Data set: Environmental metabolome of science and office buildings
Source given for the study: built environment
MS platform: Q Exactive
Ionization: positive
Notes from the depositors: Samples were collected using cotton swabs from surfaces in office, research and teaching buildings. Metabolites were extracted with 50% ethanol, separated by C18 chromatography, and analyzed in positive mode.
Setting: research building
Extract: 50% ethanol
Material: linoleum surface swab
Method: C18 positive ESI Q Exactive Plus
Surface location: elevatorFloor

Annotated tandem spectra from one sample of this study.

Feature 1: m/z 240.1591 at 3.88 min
m_z:87.0440; abundance:157; assignment:C4H7O2+
m_z:89.0596; abundance:150
m_z:99.0440; abundance:135; assignment:C5H7O2+
m_z:140.0466; abundance:164; assignment:C7H8O3+•
m_z:154.1225; abundance:659; assignment:C9H16NO+
m_z:155.0701; abundance:137; assignment:C8H11O3+
m_z:194.1535; abundance:285; assignment:C12H20NO+
m_z:221.1535; abundance:137
m_z:222.1485; abundance:1000; assignment:C13H20NO2+
m_z:240.1590; abundance:791; assignment:precursor
The ion is C13H22NO3+.

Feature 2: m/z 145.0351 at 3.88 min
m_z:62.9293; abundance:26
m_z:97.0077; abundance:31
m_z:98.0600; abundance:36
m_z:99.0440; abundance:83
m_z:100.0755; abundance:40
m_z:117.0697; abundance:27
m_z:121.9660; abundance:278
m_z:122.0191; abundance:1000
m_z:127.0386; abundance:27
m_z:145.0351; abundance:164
Not annotated.

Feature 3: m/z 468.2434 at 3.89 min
m_z:111.0440; abundance:182; assignment:C6H7O2+
m_z:155.0701; abundance:557; assignment:C8H11O3+
m_z:173.0807; abundance:738; assignment:C8H13O4+
m_z:217.1068; abundance:1000; assignment:C10H17O5+
m_z:218.1102; abundance:58
m_z:261.1331; abundance:129; assignment:C12H21O6+
m_z:345.1540; abundance:58
m_z:389.1799; abundance:75; assignment:C18H29O9+
m_z:433.2062; abundance:411; assignment:C20H33O10+
m_z:434.2099; abundance:54
C20H38NO11+; most likely C20H34O11 as [M+NH4]+. No structure assigned.
Ranked candidates for C20H34O11 [M+NH4]+: O=C(O)CCCCC(=O)OCCOCCOCCOCCOC(=O)CCCCC(=O)O: 0.07 | O=C(CCCCC(=O)OCCOCCOC(=O)CCCCC(=O)OCCO)OCCO (in silico): 0.05 | not listed: 0.88

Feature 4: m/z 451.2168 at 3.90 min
m_z:111.0439; abundance:261; assignment:C6H7O2+
m_z:129.0545; abundance:69; assignment:C6H9O3+
m_z:155.0700; abundance:778; assignment:C8H11O3+
m_z:173.0807; abundance:859; assignment:C8H13O4+
m_z:199.0963; abundance:65; assignment:C10H15O4+
m_z:217.1068; abundance:1000; assignment:C10H17O5+
m_z:218.1102; abundance:65
m_z:261.1330; abundance:120; assignment:C12H21O6+
m_z:389.1801; abundance:77; assignment:C18H29O9+
m_z:433.2062; abundance:302; assignment:C20H33O10+
C20H35O11+; most likely C20H34O11 as [M+H]+. No structure assigned. Class: Carboxylic acids and derivatives.
Ranked candidates for C20H34O11 [M+H]+: O=C(O)CCCCC(=O)OCCOCCOC(=O)CCCCC(=O)OCCOCCO (in silico): 0.08 | O=C(CCCCC(=O)OCCOCCOC(=O)CCCCC(=O)OCCO)OCCO (in silico): 0.06 | not listed: 0.86

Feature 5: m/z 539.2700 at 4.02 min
m_z:111.0439; abundance:224; assignment:C6H7O2+
m_z:129.0545; abundance:70; assignment:C6H9O3+
m_z:155.0701; abundance:1000; assignment:C8H11O3+
m_z:173.0807; abundance:533; assignment:C8H13O4+
m_z:199.0963; abundance:63; assignment:C10H15O4+
m_z:217.1068; abundance:870; assignment:C10H17O5+
m_z:261.1330; abundance:241; assignment:C12H21O6+
m_z:389.1803; abundance:72; assignment:C18H29O9+
m_z:433.2062; abundance:412; assignment:C20H33O10+
m_z:477.2326; abundance:52; assignment:C22H37O11+
C24H43O13+; most likely C24H42O13 as [M+H]+. No structure assigned.
Ranked candidates for C24H42O13 [M+H]+: O=C(CCCCC(=O)OCCOCCOC(=O)CCCCC(=O)OCCOCCO)OCCOCCO (in silico): 0.13 | not listed: 0.87

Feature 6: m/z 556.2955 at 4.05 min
m_z:111.0439; abundance:186; assignment:C6H7O2+
m_z:155.0700; abundance:851; assignment:C8H11O3+
m_z:173.0807; abundance:494; assignment:C8H13O4+
m_z:199.0963; abundance:57; assignment:C10H15O4+
m_z:217.1068; abundance:1000; assignment:C10H17O5+
m_z:261.1330; abundance:297; assignment:C12H21O6+
m_z:323.1694; abundance:65; assignment:C14H27O8+
m_z:389.1797; abundance:77
m_z:433.2062; abundance:557
m_z:477.2327; abundance:81; assignment:C22H37O11+
C24H46NO13+; most likely C24H42O13 as [M+NH4]+. No structure assigned.
Ranked candidates for C24H42O13 [M+NH4]+: O=C(CCCCC(=O)OCCOCCOC(=O)CCCCC(=O)OCCOCCO)OCCOCCO (in silico): 0.18 | not listed: 0.82

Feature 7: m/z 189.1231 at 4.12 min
m_z:55.0546; abundance:60; assignment:C4H7+
m_z:62.0602; abundance:28
m_z:72.0808; abundance:1000; assignment:C4H10N+
m_z:97.1012; abundance:47; assignment:C7H13+
m_z:125.0960; abundance:55
m_z:147.1167; abundance:29
m_z:149.0233; abundance:137
m_z:161.0961; abundance:33
m_z:166.0289; abundance:60
m_z:173.0832; abundance:33
C8H17N2O3+; most likely C8H16N2O3 as [M+H]+. No structure assigned.
Ranked candidates for C8H16N2O3 [M+H]+: Val-L-Ala, CC(NC(=O)C(N)C(C)C)C(=O)O: 0.19 | Ala-Val, CC(N)C(=O)NC(C(=O)O)C(C)C: 0.04 | Succinate acylated putrescine, NCCCCNC(=O)CCC(=O)O: 0.04 | not listed: 0.73

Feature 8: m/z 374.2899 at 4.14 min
m_z:97.1011; abundance:172; assignment:C7H13+
m_z:101.0597; abundance:194; assignment:C5H9O2+
m_z:107.0854; abundance:216; assignment:C8H11+
m_z:125.0960; abundance:329; assignment:C8H13O+
m_z:127.1117; abundance:174; assignment:C8H15O+
m_z:155.1063; abundance:202; assignment:C9H15O2+
m_z:193.1586; abundance:333; assignment:C13H21O+
m_z:211.1689; abundance:521; assignment:C13H23O2+
m_z:293.2109; abundance:421; assignment:C18H29O3+
m_z:311.2212; abundance:1000; assignment:C18H31O4+
The ion is C20H40NO5+.

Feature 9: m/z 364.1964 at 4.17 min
m_z:55.0545; abundance:141; assignment:C4H7+
m_z:83.0854; abundance:182; assignment:C6H11+
m_z:101.0596; abundance:161; assignment:C5H9O2+
m_z:111.0440; abundance:257; assignment:C6H7O2+
m_z:125.0960; abundance:159; assignment:C8H13O+
m_z:129.0545; abundance:479; assignment:C6H9O3+
m_z:147.0650; abundance:500; assignment:C6H11O4+
m_z:201.1120; abundance:1000; assignment:C10H17O4+
m_z:217.1430; abundance:272; assignment:C11H21O4+
m_z:345.2281; abundance:174
C16H30NO8+; most likely C16H26O8 as [M+NH4]+. No structure assigned.
Ranked candidates for C16H26O8 [M+NH4]+: 6-[4-(5-carboxypentanoyloxy)butoxy]-6-oxohexanoic acid, O=C(O)CCCCC(=O)OCCCCOC(=O)CCCCC(=O)O: 0.15 | 6-[3-(5-carboxypentanoyloxy)butoxy]-6-oxohexanoic acid, CC(CCOC(=O)CCCCC(=O)O)OC(=O)CCCCC(=O)O: 0.05 | not listed: 0.80

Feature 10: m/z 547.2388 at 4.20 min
m_z:83.0490; abundance:211; assignment:C5H7O+
m_z:101.0597; abundance:424; assignment:C5H9O2+
m_z:111.0440; abundance:815; assignment:C6H7O2+
m_z:129.0545; abundance:461; assignment:C6H9O3+
m_z:155.0701; abundance:664; assignment:C8H11O3+
m_z:173.0807; abundance:1000; assignment:C8H13O4+
m_z:185.0808; abundance:338; assignment:C9H13O4+
m_z:217.1068; abundance:813; assignment:C10H17O5+
m_z:401.1801; abundance:435; assignment:C19H29O9+
m_z:547.2399; abundance:355; assignment:precursor
Ion formula probably C25H39O13+.

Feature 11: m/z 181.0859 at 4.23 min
m_z:93.0699; abundance:172; assignment:C7H9+
m_z:95.0491; abundance:133; assignment:C6H7O+
m_z:99.0440; abundance:495; assignment:C5H7O2+
m_z:107.0855; abundance:157; assignment:C8H11+
m_z:121.0647; abundance:288; assignment:C8H9O+
m_z:121.1011; abundance:175
m_z:135.0804; abundance:1000; assignment:C9H11O+
m_z:149.0597; abundance:112; assignment:C9H9O2+
m_z:163.0752; abundance:631; assignment:C10H11O2+
m_z:181.0857; abundance:711; assignment:precursor
The ion is C10H13O3+.

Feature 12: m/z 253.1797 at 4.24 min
m_z:71.0492; abundance:440; assignment:C4H7O+
m_z:107.0855; abundance:587; assignment:C8H11+
m_z:109.1012; abundance:663; assignment:C8H13+
m_z:123.0440; abundance:1000; assignment:C7H7O2+
m_z:127.1116; abundance:641; assignment:C8H15O+
m_z:147.1168; abundance:530; assignment:C11H15+
m_z:155.1065; abundance:571; assignment:C9H15O2+
m_z:189.1273; abundance:452; assignment:C13H17O+
m_z:235.1326; abundance:596
m_z:235.1688; abundance:485; assignment:C15H23O2+
C15H25O3+; most likely C15H24O3 as [M+H]+. No structure assigned.

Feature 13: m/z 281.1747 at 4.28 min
m_z:71.0491; abundance:470; assignment:C4H7O+
m_z:101.0597; abundance:272; assignment:C5H9O2+
m_z:127.1116; abundance:1000; assignment:C8H15O+
m_z:155.1065; abundance:656; assignment:C9H15O2+
m_z:159.0802; abundance:236
m_z:177.0908; abundance:512; assignment:C11H13O2+
m_z:195.1014; abundance:338; assignment:C11H15O3+
m_z:245.1534; abundance:607; assignment:C16H21O2+
m_z:263.1641; abundance:562; assignment:C16H23O3+
m_z:281.1732; abundance:759; assignment:precursor
The ion is C16H25O4+.

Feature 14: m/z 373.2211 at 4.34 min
m_z:55.0545; abundance:395; assignment:C4H7+
m_z:83.0854; abundance:1000; assignment:C6H11+
m_z:97.1011; abundance:516; assignment:C7H13+
m_z:107.0854; abundance:203; assignment:C8H11+
m_z:111.0803; abundance:482; assignment:C7H11O+
m_z:125.0960; abundance:574; assignment:C8H13O+
m_z:129.0909; abundance:203; assignment:C7H13O2+
m_z:175.0964; abundance:611; assignment:C8H15O4+
m_z:189.1120; abundance:258; assignment:C9H17O4+
m_z:373.2228; abundance:660; assignment:precursor
Ion formula probably C19H33O7+.

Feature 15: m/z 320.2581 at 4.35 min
m_z:58.0654; abundance:110; assignment:C3H8N+
m_z:81.0698; abundance:15
m_z:91.0541; abundance:376; assignment:C7H7+
m_z:99.0441; abundance:15; assignment:C5H7O2+
m_z:146.9817; abundance:25
m_z:228.1956; abundance:218; assignment:C13H26NO2+
m_z:229.1990; abundance:20
m_z:289.0868; abundance:15
m_z:303.1579; abundance:14
m_z:320.2579; abundance:1000; assignment:precursor
C20H34NO2+; most likely C20H34NO2 as [M]+. No structure assigned.
Ranked candidates for C20H34NO2 [M]+: C[N+](C)(CCCCCCCCCCC(=O)O)Cc1ccccc1 (in silico): 0.21 | not listed: 0.79

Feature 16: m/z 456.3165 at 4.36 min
m_z:81.0698; abundance:152; assignment:C6H9+
m_z:89.0596; abundance:464; assignment:C4H9O2+
m_z:121.1011; abundance:230; assignment:C9H13+
m_z:125.0958; abundance:132; assignment:C8H13O+
m_z:133.0858; abundance:254; assignment:C6H13O3+
m_z:139.1116; abundance:427; assignment:C9H15O+
m_z:183.1378; abundance:1000; assignment:C11H19O2+
m_z:201.1483; abundance:155; assignment:C11H21O3+
m_z:245.1743; abundance:173; assignment:C13H25O4+
m_z:421.2788; abundance:353; assignment:C21H41O8+
C21H46NO9+; most likely C21H42O9 as [M+NH4]+. No structure assigned.
Ranked candidates for C21H42O9 [M+NH4]+: O=C(CCCCCCCCO)OCCOCCOCCOCCOCCOCCO (in silico): 0.07 | O=C(O)CCCCCCCCOCCOCCOCCOCCOCCOCCO (in silico): 0.03 | not listed: 0.90

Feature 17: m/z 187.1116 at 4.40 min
m_z:81.0699; abundance:91; assignment:C6H9+
m_z:88.0215; abundance:64
m_z:91.0541; abundance:407; assignment:C7H7+
m_z:95.0854; abundance:67; assignment:C7H11+
m_z:123.0803; abundance:119; assignment:C8H11O+
m_z:141.0698; abundance:269; assignment:C11H9+
m_z:143.0854; abundance:182; assignment:C11H11+
m_z:169.1010; abundance:687; assignment:C13H13+
m_z:170.1044; abundance:57
m_z:187.1116; abundance:1000; assignment:precursor
The ion is C13H15O+.

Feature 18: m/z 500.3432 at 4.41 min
m_z:81.0699; abundance:100; assignment:C6H9+
m_z:89.0596; abundance:470; assignment:C4H9O2+
m_z:121.1011; abundance:158; assignment:C9H13+
m_z:133.0858; abundance:273; assignment:C6H13O3+
m_z:139.1117; abundance:414; assignment:C9H15O+
m_z:183.1379; abundance:1000; assignment:C11H19O2+
m_z:201.1483; abundance:162; assignment:C11H21O3+
m_z:245.1744; abundance:139; assignment:C13H25O4+
m_z:289.2010; abundance:94
m_z:465.3053; abundance:268; assignment:C23H45O9+
C23H50NO10+; most likely C23H46O10 as [M+NH4]+. No structure assigned.

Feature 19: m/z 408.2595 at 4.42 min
m_z:83.0854; abundance:392; assignment:C6H11+
m_z:95.0854; abundance:291; assignment:C7H11+
m_z:99.0441; abundance:441; assignment:C5H7O2+
m_z:107.0853; abundance:319; assignment:C8H11+
m_z:111.0803; abundance:381; assignment:C7H11O+
m_z:123.0803; abundance:292; assignment:C8H11O+
m_z:125.0960; abundance:719; assignment:C8H13O+
m_z:189.1122; abundance:319; assignment:C9H17O4+
m_z:245.1380; abundance:454; assignment:C12H21O5+
m_z:373.2228; abundance:1000; assignment:C19H33O7+
C19H38NO8+; most likely C19H34O8 as [M+NH4]+. No structure assigned.

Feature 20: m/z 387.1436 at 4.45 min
m_z:137.0596; abundance:645; assignment:C8H9O2+
m_z:167.0701; abundance:580; assignment:C9H11O3+
m_z:191.0700; abundance:196; assignment:C11H11O3+
m_z:284.2581; abundance:191
m_z:305.0804; abundance:263; assignment:C19H13O4+
m_z:309.1115; abundance:231; assignment:C19H17O4+
m_z:337.1065; abundance:425; assignment:C20H17O5+
m_z:351.2161; abundance:362
m_z:357.1329; abundance:195; assignment:C20H21O6+
m_z:387.1432; abundance:1000; assignment:precursor
The ion is C21H23O7+.

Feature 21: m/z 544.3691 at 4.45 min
m_z:81.0698; abundance:91; assignment:C6H9+
m_z:89.0596; abundance:603; assignment:C4H9O2+
m_z:121.1011; abundance:181; assignment:C9H13+
m_z:133.0858; abundance:345; assignment:C6H13O3+
m_z:139.1117; abundance:406; assignment:C9H15O+
m_z:177.1121; abundance:103; assignment:C8H17O4+
m_z:183.1379; abundance:1000; assignment:C11H19O2+
m_z:201.1483; abundance:155; assignment:C11H21O3+
m_z:245.1745; abundance:140; assignment:C13H25O4+
m_z:509.3317; abundance:206; assignment:C25H49O10+
C25H54NO11+; most likely C25H50O11 as [M+NH4]+. No structure assigned.

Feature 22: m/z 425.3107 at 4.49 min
m_z:57.0338; abundance:73; assignment:C3H5O+
m_z:59.0494; abundance:1000; assignment:C3H7O+
m_z:99.0804; abundance:25; assignment:C6H11O+
m_z:115.0752; abundance:28; assignment:C6H11O2+
m_z:117.0909; abundance:338; assignment:C6H13O2+
m_z:151.0751; abundance:25
m_z:167.9934; abundance:70
m_z:175.1327; abundance:101; assignment:C9H19O3+
m_z:259.0995; abundance:32
m_z:324.1349; abundance:35
Putatively PPG (7) (C21H44O8, [M+H]+): CC(O)COC(C)COC(C)COC(C)COC(C)COC(C)COC(C)CO

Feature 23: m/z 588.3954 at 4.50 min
m_z:69.0699; abundance:101; assignment:C5H9+
m_z:89.0596; abundance:583; assignment:C4H9O2+
m_z:121.1011; abundance:169; assignment:C9H13+
m_z:133.0858; abundance:388; assignment:C6H13O3+
m_z:139.1116; abundance:443; assignment:C9H15O+
m_z:177.1121; abundance:122; assignment:C8H17O4+
m_z:183.1378; abundance:1000; assignment:C11H19O2+
m_z:201.1484; abundance:154; assignment:C11H21O3+
m_z:245.1745; abundance:140; assignment:C13H25O4+
m_z:553.3588; abundance:143; assignment:C27H53O11+
C27H58NO12+; most likely C27H54O12 as [M+NH4]+. No structure assigned.

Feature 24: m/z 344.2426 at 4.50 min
m_z:99.0439; abundance:153; assignment:C5H7O2+
m_z:111.0439; abundance:206; assignment:C6H7O2+
m_z:155.0700; abundance:1000; assignment:C8H11O3+
m_z:156.1381; abundance:111; assignment:C9H18NO+
m_z:173.0807; abundance:764; assignment:C8H13O4+
m_z:205.1221; abundance:224
m_z:217.1067; abundance:369; assignment:C10H17O5+
m_z:223.1325; abundance:356
m_z:291.1951; abundance:195; assignment:C18H27O3+
m_z:309.2053; abundance:340; assignment:C18H29O4+
C18H34NO5+; most likely C18H30O5 as [M+NH4]+. No structure assigned.

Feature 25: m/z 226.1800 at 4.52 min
m_z:81.0698; abundance:201; assignment:C6H9+
m_z:83.0854; abundance:191; assignment:C6H11+
m_z:95.0854; abundance:163; assignment:C7H11+
m_z:97.1011; abundance:149; assignment:C7H13+
m_z:107.0854; abundance:144; assignment:C8H11+
m_z:121.1010; abundance:125; assignment:C9H13+
m_z:163.1479; abundance:264; assignment:C12H19+
m_z:167.0701; abundance:141
m_z:180.1744; abundance:556; assignment:C12H22N+
m_z:226.1798; abundance:1000; assignment:precursor
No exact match. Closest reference: FA 13:1;O2 ([M+H-H2O]+ 227.1642), shifted by -0.9840 (+HN -O). Ion formula C13H24NO2+. The link is tentative.

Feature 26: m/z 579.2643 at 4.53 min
m_z:101.0596; abundance:49; assignment:C5H9O2+
m_z:111.0439; abundance:228; assignment:C6H7O2+
m_z:129.0544; abundance:77; assignment:C6H9O3+
m_z:155.0700; abundance:840; assignment:C8H11O3+
m_z:173.0806; abundance:1000; assignment:C8H13O4+
m_z:199.0963; abundance:49; assignment:C10H15O4+
m_z:217.1067; abundance:727; assignment:C10H17O5+
m_z:345.1537; abundance:72; assignment:C16H25O8+
m_z:389.1801; abundance:145; assignment:C18H29O9+
m_z:433.2062; abundance:209; assignment:C20H33O10+
Ion formula probably C26H43O14+.

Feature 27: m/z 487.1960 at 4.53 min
m_z:59.0494; abundance:184; assignment:C3H7O+
m_z:107.0490; abundance:141; assignment:C7H7O+
m_z:125.0961; abundance:66; assignment:C8H13O+
m_z:133.0648; abundance:174; assignment:C9H9O+
m_z:153.0544; abundance:85; assignment:C8H9O3+
m_z:177.0545; abundance:151; assignment:C10H9O3+
m_z:178.0622; abundance:87
m_z:191.0702; abundance:73; assignment:C11H11O3+
m_z:325.1429; abundance:1000; assignment:C20H21O4+
m_z:326.1460; abundance:112
The ion is best explained as C26H31O9+.

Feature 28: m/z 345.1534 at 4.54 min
m_z:76.0393; abundance:93
m_z:83.0490; abundance:86; assignment:C5H7O+
m_z:111.0440; abundance:211; assignment:C6H7O2+
m_z:129.0546; abundance:70; assignment:C6H9O3+
m_z:155.0701; abundance:1000; assignment:C8H11O3+
m_z:173.0808; abundance:832; assignment:C8H13O4+
m_z:217.1069; abundance:380; assignment:C10H17O5+
m_z:223.1327; abundance:79; assignment:C13H19O3+
m_z:309.2051; abundance:68
m_z:345.1550; abundance:768; assignment:precursor
The ion is C16H25O8+.

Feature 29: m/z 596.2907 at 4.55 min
m_z:111.0439; abundance:180; assignment:C6H7O2+
m_z:155.0700; abundance:688; assignment:C8H11O3+
m_z:173.0807; abundance:1000; assignment:C8H13O4+
m_z:217.1068; abundance:918; assignment:C10H17O5+
m_z:218.1102; abundance:51
m_z:235.1172; abundance:60; assignment:C10H19O6+
m_z:345.1539; abundance:151; assignment:C16H25O8+
m_z:389.1800; abundance:225; assignment:C18H29O9+
m_z:433.2061; abundance:350; assignment:C20H33O10+
m_z:561.2533; abundance:133; assignment:C26H41O13+
C26H46NO14+; most likely C26H42O14 as [M+NH4]+. No structure assigned.
Ranked candidates for C26H42O14 [M+NH4]+: O=C(O)CCCCC(=O)OCCOCCOC(=O)CCCCC(=O)OCCOCCOC(=O)CCCCC(=O)O (in silico): 0.19 | not listed: 0.81

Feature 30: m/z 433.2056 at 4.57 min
m_z:83.0490; abundance:62; assignment:C5H7O+
m_z:111.0439; abundance:138; assignment:C6H7O2+
m_z:127.0752; abundance:40; assignment:C7H11O2+
m_z:129.0544; abundance:50; assignment:C6H9O3+
m_z:155.0700; abundance:1000; assignment:C8H11O3+
m_z:156.0734; abundance:49
m_z:173.0807; abundance:236; assignment:C8H13O4+
m_z:217.1067; abundance:157; assignment:C10H17O5+
m_z:389.1801; abundance:91; assignment:C18H29O9+
m_z:433.2083; abundance:427; assignment:precursor
C20H33O10+; most likely C20H32O10 as [M+H]+. No structure assigned. Class: Carboxylic acids and derivatives.
Ranked candidates for C20H32O10 [M+H]+: 1,4,7,14,17,20-hexaoxacyclohexacosane-8,13,21,26-tetrone, O=C1CCCCC(=O)OCCOCCOC(=O)CCCCC(=O)OCCOCCO1: 0.58 | not listed: 0.42

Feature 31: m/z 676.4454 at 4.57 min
m_z:81.0698; abundance:130; assignment:C6H9+
m_z:87.0440; abundance:126; assignment:C4H7O2+
m_z:89.0596; abundance:910; assignment:C4H9O2+
m_z:121.1011; abundance:216; assignment:C9H13+
m_z:133.0858; abundance:537; assignment:C6H13O3+
m_z:139.1116; abundance:509; assignment:C9H15O+
m_z:177.1119; abundance:173; assignment:C8H17O4+
m_z:183.1378; abundance:1000; assignment:C11H19O2+
m_z:201.1483; abundance:189; assignment:C11H21O3+
m_z:245.1744; abundance:159; assignment:C13H25O4+
C31H66NO14+; most likely C31H62O14 as [M+NH4]+. No structure assigned.

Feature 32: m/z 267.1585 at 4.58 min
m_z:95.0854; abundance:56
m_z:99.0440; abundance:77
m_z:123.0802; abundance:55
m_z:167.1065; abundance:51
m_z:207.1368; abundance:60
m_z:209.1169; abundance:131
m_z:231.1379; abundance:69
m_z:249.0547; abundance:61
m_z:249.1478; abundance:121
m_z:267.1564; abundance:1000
Not annotated.

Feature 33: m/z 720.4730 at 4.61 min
m_z:89.0596; abundance:893; assignment:C4H9O2+
m_z:121.1011; abundance:216; assignment:C9H13+
m_z:133.0858; abundance:563; assignment:C6H13O3+
m_z:139.1116; abundance:472; assignment:C9H15O+
m_z:177.1119; abundance:177; assignment:C8H17O4+
m_z:183.1378; abundance:1000; assignment:C11H19O2+
m_z:201.1484; abundance:175; assignment:C11H21O3+
m_z:245.1742; abundance:141; assignment:C13H25O4+
m_z:289.0364; abundance:166
m_z:377.0889; abundance:162
C33H70NO15+; most likely C33H66O15 as [M+NH4]+. No structure assigned.

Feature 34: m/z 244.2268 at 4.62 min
m_z:57.0701; abundance:46; assignment:C4H9+
m_z:58.0653; abundance:111; assignment:C3H8N+
m_z:71.0855; abundance:25; assignment:C5H11+
m_z:85.1011; abundance:24; assignment:C6H13+
m_z:97.1011; abundance:14; assignment:C7H13+
m_z:104.0705; abundance:208; assignment:C4H10NO2+
m_z:125.0959; abundance:19; assignment:C8H13O+
m_z:189.1118; abundance:18
m_z:226.1797; abundance:27
m_z:244.2267; abundance:1000; assignment:precursor
C14H30NO2+; most likely C14H29NO2 as [M+H]+. No structure assigned. Class: Carboxylic acids and derivatives.

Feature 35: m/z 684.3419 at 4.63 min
m_z:111.0439; abundance:196; assignment:C6H7O2+
m_z:155.0700; abundance:1000; assignment:C8H11O3+
m_z:173.0806; abundance:652; assignment:C8H13O4+
m_z:199.0964; abundance:52; assignment:C10H15O4+
m_z:217.1068; abundance:726; assignment:C10H17O5+
m_z:261.1330; abundance:133; assignment:C12H21O6+
m_z:389.1800; abundance:146; assignment:C18H29O9+
m_z:433.2062; abundance:440; assignment:C20H33O10+
m_z:434.2092; abundance:53
m_z:649.3055; abundance:144; assignment:C30H49O15+
C30H54NO16+; most likely C30H50O16 as [M+NH4]+. No structure assigned.

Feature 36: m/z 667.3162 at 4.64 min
m_z:111.0439; abundance:183; assignment:C6H7O2+
m_z:129.0545; abundance:47; assignment:C6H9O3+
m_z:155.0700; abundance:1000; assignment:C8H11O3+
m_z:156.0734; abundance:46
m_z:173.0807; abundance:566; assignment:C8H13O4+
m_z:217.1068; abundance:626; assignment:C10H17O5+
m_z:261.1330; abundance:106; assignment:C12H21O6+
m_z:389.1799; abundance:124; assignment:C18H29O9+
m_z:433.2061; abundance:336; assignment:C20H33O10+
m_z:649.3050; abundance:109; assignment:C30H49O15+
C30H51O16+; most likely C30H50O16 as [M+H]+. No structure assigned.

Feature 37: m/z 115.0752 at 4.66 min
m_z:53.0025; abundance:13
m_z:68.0495; abundance:8
m_z:69.0699; abundance:52; assignment:C5H9+
m_z:70.0651; abundance:34
m_z:71.0491; abundance:376; assignment:C4H7O+
m_z:72.0524; abundance:10
m_z:79.0542; abundance:21; assignment:C6H7+
m_z:96.0807; abundance:20
m_z:97.0647; abundance:17; assignment:C6H9O+
m_z:115.0752; abundance:1000; assignment:precursor
The ion is C6H11O2+.

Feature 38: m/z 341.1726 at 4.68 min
m_z:55.0545; abundance:438; assignment:C4H7+
m_z:57.0701; abundance:1000; assignment:C4H9+
m_z:59.0494; abundance:110; assignment:C3H7O+
m_z:83.0854; abundance:404; assignment:C6H11+
m_z:95.0854; abundance:92; assignment:C7H11+
m_z:101.0960; abundance:608; assignment:C6H13O+
m_z:137.0596; abundance:259; assignment:C8H9O2+
m_z:140.9946; abundance:224; assignment:C2H6O5P+
m_z:175.0751; abundance:101; assignment:C11H11O2+
m_z:241.0833; abundance:486; assignment:C8H18O6P+
Formula only (level 4): C14H29O7P, [M+H]+.
